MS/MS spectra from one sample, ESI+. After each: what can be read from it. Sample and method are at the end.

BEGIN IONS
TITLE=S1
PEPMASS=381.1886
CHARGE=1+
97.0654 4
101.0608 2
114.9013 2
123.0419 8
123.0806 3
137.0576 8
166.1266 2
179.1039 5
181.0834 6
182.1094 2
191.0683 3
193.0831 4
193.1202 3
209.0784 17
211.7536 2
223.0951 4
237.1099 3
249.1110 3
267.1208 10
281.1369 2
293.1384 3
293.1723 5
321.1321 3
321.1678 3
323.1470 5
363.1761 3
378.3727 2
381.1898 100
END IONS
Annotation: Ion C18H30NaO7+, likely [M+Na]+ of C18H30O7; structure open. RT 4.7 min.
Peak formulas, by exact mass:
  381.1898 C18H30NaO7+ precursor
  323.1470 C15H24NaO6+
  321.1678 C16H26NaO5+
  321.1321 C15H22NaO6+
  293.1723 C15H26NaO4+
  293.1384 C16H21O5+
  281.1369 C13H22NaO5+
  267.1208 C12H20NaO5+
  249.1110 C12H18NaO4+
  237.1099 C11H18NaO4+
  223.0951 C10H16NaO4+
  209.0784 C9H14NaO4+
  193.1202 C10H18NaO2+
  193.0831 C9H14NaO3+
  191.0683 C9H12NaO3+
  182.1094 C14H14+•
  181.0834 C8H14NaO3+
  179.1039 C9H16NaO2+
  137.0576 C6H10NaO2+
  123.0419 C5H8NaO2+
  101.0608 C5H9O2+
  97.0654 C6H9O+

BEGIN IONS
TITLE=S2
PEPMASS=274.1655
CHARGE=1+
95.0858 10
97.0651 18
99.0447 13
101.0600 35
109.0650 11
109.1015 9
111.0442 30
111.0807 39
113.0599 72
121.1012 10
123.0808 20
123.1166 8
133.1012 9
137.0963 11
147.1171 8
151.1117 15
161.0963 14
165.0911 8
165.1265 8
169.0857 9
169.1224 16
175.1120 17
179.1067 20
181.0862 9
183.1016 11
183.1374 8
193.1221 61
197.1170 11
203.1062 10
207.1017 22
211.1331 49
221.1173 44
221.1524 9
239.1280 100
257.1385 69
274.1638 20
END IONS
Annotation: Ion formula C13H24NO5+; adduct and structure open. RT 4.8 min.
Peak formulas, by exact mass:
  274.1638 C13H24NO5+ precursor
  257.1385 C13H21O5+
  239.1280 C13H19O4+
  221.1173 C13H17O3+
  211.1331 C12H19O3+
  207.1017 C12H15O3+
  203.1062 C13H15O2+
  197.1170 C11H17O3+
  193.1221 C12H17O2+
  183.1374 C11H19O2+
  183.1016 C10H15O3+
  181.0862 C10H13O3+
  179.1067 C11H15O2+
  175.1120 C12H15O+
  169.1224 C10H17O2+
  169.0857 C9H13O3+
  165.0911 C10H13O2+
  161.0963 C11H13O+
  151.1117 C10H15O+
  147.1171 C11H15+
  133.1012 C10H13+
  123.1166 C9H15+
  113.0599 C6H9O2+
  111.0807 C7H11O+
  111.0442 C6H7O2+
  109.1015 C8H13+
  109.0650 C7H9O+
  101.0600 C5H9O2+
  99.0447 C5H7O2+
  97.0651 C6H9O+
  95.0858 C7H11+

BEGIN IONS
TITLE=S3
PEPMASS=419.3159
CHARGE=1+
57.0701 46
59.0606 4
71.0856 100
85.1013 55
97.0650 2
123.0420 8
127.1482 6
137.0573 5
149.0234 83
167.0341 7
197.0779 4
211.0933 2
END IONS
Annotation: Ion formula C26H43O4+; adduct and structure open. Likely class: Benzene and substituted derivatives. RT 4.6 min.
Peak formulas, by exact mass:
  167.0341 C8H7O4+
  149.0234 C8H5O3+
  127.1482 C9H19+
  85.1013 C6H13+
  71.0856 C5H11+
  57.0701 C4H9+

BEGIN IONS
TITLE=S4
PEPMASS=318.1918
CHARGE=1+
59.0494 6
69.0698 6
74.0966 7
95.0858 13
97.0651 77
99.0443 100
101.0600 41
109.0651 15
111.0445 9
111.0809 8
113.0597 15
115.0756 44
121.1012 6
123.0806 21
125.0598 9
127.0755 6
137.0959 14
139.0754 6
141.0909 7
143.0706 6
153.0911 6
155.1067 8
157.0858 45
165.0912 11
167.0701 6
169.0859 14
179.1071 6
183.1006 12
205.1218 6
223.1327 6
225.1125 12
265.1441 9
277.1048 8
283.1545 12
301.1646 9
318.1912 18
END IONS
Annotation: Ion formula C15H28NO6+; adduct and structure open. RT 4.6 min.
Peak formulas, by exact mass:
  318.1912 C15H28NO6+ precursor
  301.1646 C15H25O6+
  283.1545 C15H23O5+
  265.1441 C15H21O4+
  225.1125 C12H17O4+
  223.1327 C13H19O3+
  205.1218 C13H17O2+
  169.0859 C9H13O3+
  167.0701 C9H11O3+
  165.0912 C10H13O2+
  157.0858 C8H13O3+
  155.1067 C9H15O2+
  153.0911 C9H13O2+
  143.0706 C7H11O3+
  141.0909 C8H13O2+
  139.0754 C8H11O2+
  127.0755 C7H11O2+
  125.0598 C7H9O2+
  115.0756 C6H11O2+
  113.0597 C6H9O2+
  111.0809 C7H11O+
  111.0445 C6H7O2+
  109.0651 C7H9O+
  101.0600 C5H9O2+
  99.0443 C5H7O2+
  97.0651 C6H9O+
  95.0858 C7H11+
  69.0698 C5H9+
  59.0494 C3H7O+

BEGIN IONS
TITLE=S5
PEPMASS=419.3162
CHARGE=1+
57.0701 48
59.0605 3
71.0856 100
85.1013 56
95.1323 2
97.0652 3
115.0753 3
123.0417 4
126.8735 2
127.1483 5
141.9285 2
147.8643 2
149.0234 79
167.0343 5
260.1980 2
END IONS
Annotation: Ion formula C26H43O4+; adduct and structure open. Likely class: Benzene and substituted derivatives. RT 4.7 min.
Peak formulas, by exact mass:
  167.0343 C8H7O4+
  149.0234 C8H5O3+
  127.1483 C9H19+
  85.1013 C6H13+
  71.0856 C5H11+
  57.0701 C4H9+

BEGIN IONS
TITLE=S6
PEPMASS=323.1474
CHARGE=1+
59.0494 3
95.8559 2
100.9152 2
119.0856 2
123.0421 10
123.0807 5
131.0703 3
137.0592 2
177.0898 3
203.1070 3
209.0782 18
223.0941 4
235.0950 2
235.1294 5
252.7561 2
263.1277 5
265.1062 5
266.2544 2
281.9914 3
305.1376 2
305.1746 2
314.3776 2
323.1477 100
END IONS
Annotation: Ion C15H24NaO6+, likely [M+Na]+ of C15H24O6; structure open. RT 4.9 min.
Structure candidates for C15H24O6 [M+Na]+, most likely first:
  C=C(C)C1(O)C2OC(C)(C)OC2COC12COC(C)(C)O2: 14%
  C=CCOC1C(C2COC(C)(C)O2)OC2OC(C)(C)OC21: 13%
  C=CC1(O)C2OC(C)(C)OC2OC1(C)C1COC(C)(C)O1: 8%
  CC1(C)CC(=O)C2(OC3C(O)C(C)(O)CCC3C2(C)O)O1 (in silico): 8%
  C=CC1OC(C)(C)OC1C(OC(C)=O)C1COC(C)(C)O1: 7%
  none of these: 50%
Peak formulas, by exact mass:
  323.1477 C15H24NaO6+ precursor
  305.1376 C15H22NaO5+
  263.1277 C15H19O4+
  235.0950 C11H16NaO4+
  223.0941 C10H16NaO4+
  209.0782 C9H14NaO4+
  203.1070 C13H15O2+
  177.0898 C9H14NaO2+
  137.0592 C8H9O2+
  131.0703 C6H11O3+
  123.0421 C5H8NaO2+
  119.0856 C9H11+
  59.0494 C3H7O+

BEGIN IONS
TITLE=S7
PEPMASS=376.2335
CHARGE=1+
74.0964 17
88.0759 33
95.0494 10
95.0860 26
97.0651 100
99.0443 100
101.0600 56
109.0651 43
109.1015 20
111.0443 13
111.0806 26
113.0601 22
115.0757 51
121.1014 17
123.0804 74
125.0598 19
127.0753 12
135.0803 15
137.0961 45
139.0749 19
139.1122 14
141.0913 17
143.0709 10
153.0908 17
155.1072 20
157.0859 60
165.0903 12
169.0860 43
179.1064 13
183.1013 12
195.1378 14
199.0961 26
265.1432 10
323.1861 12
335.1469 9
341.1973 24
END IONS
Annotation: Ion formula C18H34NO7+; adduct and structure open. RT 4.6 min.
Peak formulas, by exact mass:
  341.1973 C18H29O6+
  323.1861 C18H27O5+
  265.1432 C15H21O4+
  199.0961 C10H15O4+
  195.1378 C12H19O2+
  183.1013 C10H15O3+
  179.1064 C11H15O2+
  169.0860 C9H13O3+
  165.0903 C10H13O2+
  157.0859 C8H13O3+
  155.1072 C9H15O2+
  153.0908 C9H13O2+
  143.0709 C7H11O3+
  141.0913 C8H13O2+
  139.1122 C9H15O+
  139.0749 C8H11O2+
  135.0803 C9H11O+
  127.0753 C7H11O2+
  125.0598 C7H9O2+
  115.0757 C6H11O2+
  113.0601 C6H9O2+
  111.0806 C7H11O+
  111.0443 C6H7O2+
  109.1015 C8H13+
  109.0651 C7H9O+
  101.0600 C5H9O2+
  99.0443 C5H7O2+
  97.0651 C6H9O+
  95.0860 C7H11+
  95.0494 C6H7O+

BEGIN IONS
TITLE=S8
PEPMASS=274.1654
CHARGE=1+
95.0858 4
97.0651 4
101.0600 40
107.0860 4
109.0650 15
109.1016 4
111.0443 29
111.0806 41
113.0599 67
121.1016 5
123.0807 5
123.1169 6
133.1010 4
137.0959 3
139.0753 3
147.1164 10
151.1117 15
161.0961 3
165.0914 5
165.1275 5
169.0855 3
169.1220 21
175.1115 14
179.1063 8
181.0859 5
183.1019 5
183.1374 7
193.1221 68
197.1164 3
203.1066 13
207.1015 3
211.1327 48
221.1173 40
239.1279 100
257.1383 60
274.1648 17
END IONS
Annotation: Ion C13H24NO5+, likely [M+NH4]+ of C13H20O5; structure open. RT 4.6 min.
Structure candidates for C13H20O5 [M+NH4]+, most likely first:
  CC1CC(C)(C2OC(=O)C(C)C(O)C2C)OC1=O: 36%
  CC(=O)C1(C)CC2(O)CC(C)(C(C)=O)OC2(C)O1: 8%
  none of these: 56%
Peak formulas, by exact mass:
  274.1648 C13H24NO5+ precursor
  257.1383 C13H21O5+
  239.1279 C13H19O4+
  221.1173 C13H17O3+
  211.1327 C12H19O3+
  203.1066 C13H15O2+
  193.1221 C12H17O2+
  183.1374 C11H19O2+
  183.1019 C10H15O3+
  181.0859 C10H13O3+
  179.1063 C11H15O2+
  175.1115 C12H15O+
  169.1220 C10H17O2+
  165.1275 C11H17O+
  165.0914 C10H13O2+
  151.1117 C10H15O+
  147.1164 C11H15+
  133.1010 C10H13+
  123.1169 C9H15+
  113.0599 C6H9O2+
  111.0806 C7H11O+
  111.0443 C6H7O2+
  109.1016 C8H13+
  109.0650 C7H9O+
  107.0860 C8H11+
  101.0600 C5H9O2+
  97.0651 C6H9O+
  95.0858 C7H11+

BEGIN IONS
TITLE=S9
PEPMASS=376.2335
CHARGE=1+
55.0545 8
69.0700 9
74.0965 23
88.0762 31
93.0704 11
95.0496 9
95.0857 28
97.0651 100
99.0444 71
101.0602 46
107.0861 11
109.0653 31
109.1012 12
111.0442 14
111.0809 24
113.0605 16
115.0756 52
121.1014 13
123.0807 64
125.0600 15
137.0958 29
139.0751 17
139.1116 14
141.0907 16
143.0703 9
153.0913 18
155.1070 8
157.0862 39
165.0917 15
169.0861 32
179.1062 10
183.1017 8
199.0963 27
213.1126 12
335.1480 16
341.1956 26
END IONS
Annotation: Ion formula C18H34NO7+; adduct and structure open. RT 4.7 min.
Peak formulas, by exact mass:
  341.1956 C18H29O6+
  213.1126 C11H17O4+
  199.0963 C10H15O4+
  183.1017 C10H15O3+
  179.1062 C11H15O2+
  169.0861 C9H13O3+
  165.0917 C10H13O2+
  157.0862 C8H13O3+
  155.1070 C9H15O2+
  153.0913 C9H13O2+
  143.0703 C7H11O3+
  141.0907 C8H13O2+
  139.1116 C9H15O+
  139.0751 C8H11O2+
  125.0600 C7H9O2+
  115.0756 C6H11O2+
  113.0605 C6H9O2+
  111.0809 C7H11O+
  111.0442 C6H7O2+
  109.1012 C8H13+
  109.0653 C7H9O+
  107.0861 C8H11+
  101.0602 C5H9O2+
  99.0444 C5H7O2+
  97.0651 C6H9O+
  95.0857 C7H11+
  95.0496 C6H7O+
  93.0704 C7H9+
  69.0700 C5H9+
  55.0545 C4H7+

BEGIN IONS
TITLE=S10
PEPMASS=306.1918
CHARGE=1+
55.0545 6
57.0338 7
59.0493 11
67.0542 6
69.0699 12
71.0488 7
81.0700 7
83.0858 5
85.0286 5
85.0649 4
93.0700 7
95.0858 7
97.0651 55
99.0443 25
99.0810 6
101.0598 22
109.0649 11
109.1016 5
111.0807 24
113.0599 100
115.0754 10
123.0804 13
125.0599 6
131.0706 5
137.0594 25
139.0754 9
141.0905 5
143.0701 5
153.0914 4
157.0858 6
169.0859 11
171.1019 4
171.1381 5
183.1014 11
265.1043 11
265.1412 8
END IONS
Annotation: Ion C14H28NO6+, likely [M+NH4]+ of C14H24O6; structure open. RT 4.9 min.
Peak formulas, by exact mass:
  171.1381 C10H19O2+
  171.1019 C9H15O3+
  157.0858 C8H13O3+
  153.0914 C9H13O2+
  143.0701 C7H11O3+
  141.0905 C8H13O2+
  139.0754 C8H11O2+
  137.0594 C8H9O2+
  131.0706 C6H11O3+
  125.0599 C7H9O2+
  115.0754 C6H11O2+
  113.0599 C6H9O2+
  111.0807 C7H11O+
  109.1016 C8H13+
  109.0649 C7H9O+
  101.0598 C5H9O2+
  99.0810 C6H11O+
  99.0443 C5H7O2+
  97.0651 C6H9O+
  95.0858 C7H11+
  93.0700 C7H9+
  85.0649 C5H9O+
  85.0286 C4H5O2+
  83.0858 C6H11+
  81.0700 C6H9+
  71.0488 C4H7O+
  69.0699 C5H9+
  67.0542 C5H7+
  59.0493 C3H7O+
  57.0338 C3H5O+
  55.0545 C4H7+

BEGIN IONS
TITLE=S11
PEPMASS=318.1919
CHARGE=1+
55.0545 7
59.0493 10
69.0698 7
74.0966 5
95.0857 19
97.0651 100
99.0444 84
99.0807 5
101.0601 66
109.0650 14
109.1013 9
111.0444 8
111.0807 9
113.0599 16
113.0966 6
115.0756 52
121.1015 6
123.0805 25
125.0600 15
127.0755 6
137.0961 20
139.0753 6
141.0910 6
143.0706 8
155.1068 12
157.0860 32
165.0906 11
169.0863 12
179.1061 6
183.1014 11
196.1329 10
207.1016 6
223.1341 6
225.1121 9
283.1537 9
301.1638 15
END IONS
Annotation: Ion formula C15H28NO6+; adduct and structure open. RT 4.9 min.
Peak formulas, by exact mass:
  301.1638 C15H25O6+
  283.1537 C15H23O5+
  225.1121 C12H17O4+
  223.1341 C13H19O3+
  207.1016 C12H15O3+
  196.1329 C11H18NO2+
  183.1014 C10H15O3+
  169.0863 C9H13O3+
  165.0906 C10H13O2+
  157.0860 C8H13O3+
  155.1068 C9H15O2+
  143.0706 C7H11O3+
  141.0910 C8H13O2+
  139.0753 C8H11O2+
  127.0755 C7H11O2+
  125.0600 C7H9O2+
  115.0756 C6H11O2+
  113.0966 C7H13O+
  113.0599 C6H9O2+
  111.0807 C7H11O+
  111.0444 C6H7O2+
  109.1013 C8H13+
  109.0650 C7H9O+
  101.0601 C5H9O2+
  99.0807 C6H11O+
  99.0444 C5H7O2+
  97.0651 C6H9O+
  95.0857 C7H11+
  69.0698 C5H9+
  59.0493 C3H7O+
  55.0545 C4H7+

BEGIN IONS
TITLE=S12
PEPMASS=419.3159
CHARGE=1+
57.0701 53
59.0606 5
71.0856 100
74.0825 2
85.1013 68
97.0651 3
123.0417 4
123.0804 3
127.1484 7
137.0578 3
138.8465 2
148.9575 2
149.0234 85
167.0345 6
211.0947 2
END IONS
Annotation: Ion formula C26H43O4+; adduct and structure open. Likely class: Benzene and substituted derivatives. RT 4.9 min.
Peak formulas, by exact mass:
  167.0345 C8H7O4+
  149.0234 C8H5O3+
  127.1484 C9H19+
  85.1013 C6H13+
  71.0856 C5H11+
  57.0701 C4H9+

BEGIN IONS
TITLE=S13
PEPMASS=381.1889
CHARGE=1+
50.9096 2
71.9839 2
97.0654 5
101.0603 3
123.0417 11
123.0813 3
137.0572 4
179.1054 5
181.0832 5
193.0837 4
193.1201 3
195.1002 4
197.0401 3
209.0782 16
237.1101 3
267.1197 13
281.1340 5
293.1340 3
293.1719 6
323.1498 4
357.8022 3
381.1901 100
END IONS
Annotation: Ion C18H30NaO7+, likely [M+Na]+ of C18H30O7; structure open. RT 4.6 min.
Peak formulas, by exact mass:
  381.1901 C18H30NaO7+ precursor
  293.1719 C15H26NaO4+
  267.1197 C12H20NaO5+
  237.1101 C11H18NaO4+
  209.0782 C9H14NaO4+
  195.1002 C9H16NaO3+
  193.1201 C10H18NaO2+
  193.0837 C9H14NaO3+
  181.0832 C8H14NaO3+
  179.1054 C9H16NaO2+
  137.0572 C6H10NaO2+
  123.0417 C5H8NaO2+
  101.0603 C5H9O2+
  97.0654 C6H9O+

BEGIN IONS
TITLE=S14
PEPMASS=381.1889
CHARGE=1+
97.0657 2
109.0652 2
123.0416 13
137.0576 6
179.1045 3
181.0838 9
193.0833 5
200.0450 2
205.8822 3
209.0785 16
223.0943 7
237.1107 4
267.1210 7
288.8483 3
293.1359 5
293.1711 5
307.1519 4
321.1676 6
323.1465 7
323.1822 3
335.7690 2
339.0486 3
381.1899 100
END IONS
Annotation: Ion C18H30NaO7+, likely [M+Na]+ of C18H30O7; structure open. RT 4.8 min.
Peak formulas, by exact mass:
  381.1899 C18H30NaO7+ precursor
  323.1822 C16H28NaO5+
  323.1465 C15H24NaO6+
  321.1676 C16H26NaO5+
  307.1519 C15H24NaO5+
  293.1359 C14H22NaO5+
  267.1210 C12H20NaO5+
  237.1107 C11H18NaO4+
  223.0943 C10H16NaO4+
  209.0785 C9H14NaO4+
  193.0833 C9H14NaO3+
  181.0838 C8H14NaO3+
  179.1045 C9H16NaO2+
  137.0576 C6H10NaO2+
  123.0416 C5H8NaO2+
  109.0652 C7H9O+
  97.0657 C6H9O+

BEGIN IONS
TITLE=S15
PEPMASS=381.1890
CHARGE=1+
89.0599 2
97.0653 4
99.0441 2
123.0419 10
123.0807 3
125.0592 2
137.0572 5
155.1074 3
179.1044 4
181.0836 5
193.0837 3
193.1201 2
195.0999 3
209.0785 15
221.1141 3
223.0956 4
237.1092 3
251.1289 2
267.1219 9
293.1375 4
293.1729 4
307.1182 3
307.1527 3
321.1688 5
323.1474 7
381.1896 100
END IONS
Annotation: Ion C18H30NaO7+, likely [M+Na]+ of C18H30O7; structure open. RT 4.9 min.
Peak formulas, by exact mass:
  381.1896 C18H30NaO7+ precursor
  323.1474 C15H24NaO6+
  321.1688 C16H26NaO5+
  307.1527 C15H24NaO5+
  293.1729 C15H26NaO4+
  267.1219 C14H19O5+
  251.1289 C14H19O4+
  237.1092 C11H18NaO4+
  221.1141 C11H18NaO3+
  209.0785 C9H14NaO4+
  195.0999 C9H16NaO3+
  193.1201 C10H18NaO2+
  193.0837 C9H14NaO3+
  181.0836 C8H14NaO3+
  179.1044 C9H16NaO2+
  155.1074 C9H15O2+
  137.0572 C6H10NaO2+
  125.0592 C7H9O2+
  123.0419 C5H8NaO2+
  99.0441 C5H7O2+
  97.0653 C6H9O+
  89.0599 C4H9O2+

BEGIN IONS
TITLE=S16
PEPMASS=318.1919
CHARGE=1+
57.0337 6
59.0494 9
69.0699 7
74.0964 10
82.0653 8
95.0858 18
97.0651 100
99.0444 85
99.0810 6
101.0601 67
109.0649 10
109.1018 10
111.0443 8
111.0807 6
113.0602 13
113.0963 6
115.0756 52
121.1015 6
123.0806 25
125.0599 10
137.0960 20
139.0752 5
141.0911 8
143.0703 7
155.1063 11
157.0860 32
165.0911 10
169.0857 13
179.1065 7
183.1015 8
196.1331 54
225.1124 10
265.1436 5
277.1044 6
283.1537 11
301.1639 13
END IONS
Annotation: Ion formula C15H28NO6+; adduct and structure open. RT 4.8 min.
Peak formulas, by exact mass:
  301.1639 C15H25O6+
  283.1537 C15H23O5+
  265.1436 C15H21O4+
  225.1124 C12H17O4+
  196.1331 C11H18NO2+
  183.1015 C10H15O3+
  169.0857 C9H13O3+
  165.0911 C10H13O2+
  157.0860 C8H13O3+
  155.1063 C9H15O2+
  143.0703 C7H11O3+
  141.0911 C8H13O2+
  139.0752 C8H11O2+
  125.0599 C7H9O2+
  115.0756 C6H11O2+
  113.0963 C7H13O+
  113.0602 C6H9O2+
  111.0807 C7H11O+
  111.0443 C6H7O2+
  109.1018 C8H13+
  109.0649 C7H9O+
  101.0601 C5H9O2+
  99.0810 C6H11O+
  99.0444 C5H7O2+
  97.0651 C6H9O+
  95.0858 C7H11+
  69.0699 C5H9+
  59.0494 C3H7O+
  57.0337 C3H5O+

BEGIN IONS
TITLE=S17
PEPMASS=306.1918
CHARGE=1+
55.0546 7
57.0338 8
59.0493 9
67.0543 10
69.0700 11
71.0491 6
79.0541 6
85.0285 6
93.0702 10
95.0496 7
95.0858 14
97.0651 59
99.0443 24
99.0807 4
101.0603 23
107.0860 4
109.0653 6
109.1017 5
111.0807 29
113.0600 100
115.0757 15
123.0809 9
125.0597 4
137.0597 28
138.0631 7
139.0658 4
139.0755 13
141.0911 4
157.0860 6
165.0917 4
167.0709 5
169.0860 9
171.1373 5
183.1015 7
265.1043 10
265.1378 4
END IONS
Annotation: Ion C14H28NO6+, likely [M+NH4]+ of C14H24O6; structure open. RT 5.0 min.
Peak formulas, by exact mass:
  171.1373 C10H19O2+
  167.0709 C9H11O3+
  157.0860 C8H13O3+
  141.0911 C8H13O2+
  139.0755 C8H11O2+
  137.0597 C8H9O2+
  115.0757 C6H11O2+
  113.0600 C6H9O2+
  111.0807 C7H11O+
  109.1017 C8H13+
  109.0653 C7H9O+
  101.0603 C5H9O2+
  99.0807 C6H11O+
  99.0443 C5H7O2+
  97.0651 C6H9O+
  95.0858 C7H11+
  95.0496 C6H7O+
  93.0702 C7H9+
  85.0285 C4H5O2+
  79.0541 C6H7+
  71.0491 C4H7O+
  69.0700 C5H9+
  67.0543 C5H7+
  59.0493 C3H7O+
  57.0338 C3H5O+
  55.0546 C4H7+

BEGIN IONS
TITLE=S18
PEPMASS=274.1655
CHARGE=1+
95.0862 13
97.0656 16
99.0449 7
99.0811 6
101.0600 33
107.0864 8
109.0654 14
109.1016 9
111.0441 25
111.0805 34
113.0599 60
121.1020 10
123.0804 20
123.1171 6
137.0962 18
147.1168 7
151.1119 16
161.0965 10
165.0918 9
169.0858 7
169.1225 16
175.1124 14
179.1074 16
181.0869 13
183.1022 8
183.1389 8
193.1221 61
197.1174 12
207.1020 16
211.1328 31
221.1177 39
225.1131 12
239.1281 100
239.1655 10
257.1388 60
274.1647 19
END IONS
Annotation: Ion formula C13H24NO5+; adduct and structure open. RT 4.9 min.
Peak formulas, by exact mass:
  274.1647 C13H24NO5+ precursor
  257.1388 C13H21O5+
  239.1281 C13H19O4+
  225.1131 C12H17O4+
  221.1177 C13H17O3+
  211.1328 C12H19O3+
  207.1020 C12H15O3+
  197.1174 C11H17O3+
  193.1221 C12H17O2+
  183.1389 C11H19O2+
  183.1022 C10H15O3+
  181.0869 C10H13O3+
  179.1074 C11H15O2+
  175.1124 C12H15O+
  169.1225 C10H17O2+
  169.0858 C9H13O3+
  165.0918 C10H13O2+
  161.0965 C11H13O+
  151.1119 C10H15O+
  147.1168 C11H15+
  123.1171 C9H15+
  113.0599 C6H9O2+
  111.0805 C7H11O+
  111.0441 C6H7O2+
  109.1016 C8H13+
  109.0654 C7H9O+
  107.0864 C8H11+
  101.0600 C5H9O2+
  99.0811 C6H11O+
  99.0449 C5H7O2+
  97.0656 C6H9O+
  95.0862 C7H11+

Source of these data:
MS platform: Q Exactive
Method: positive mode, Q Exactive, MS2 DDA
Run type: blank
Project: DOM LCMS Interlab Ring Trial - Lab 2
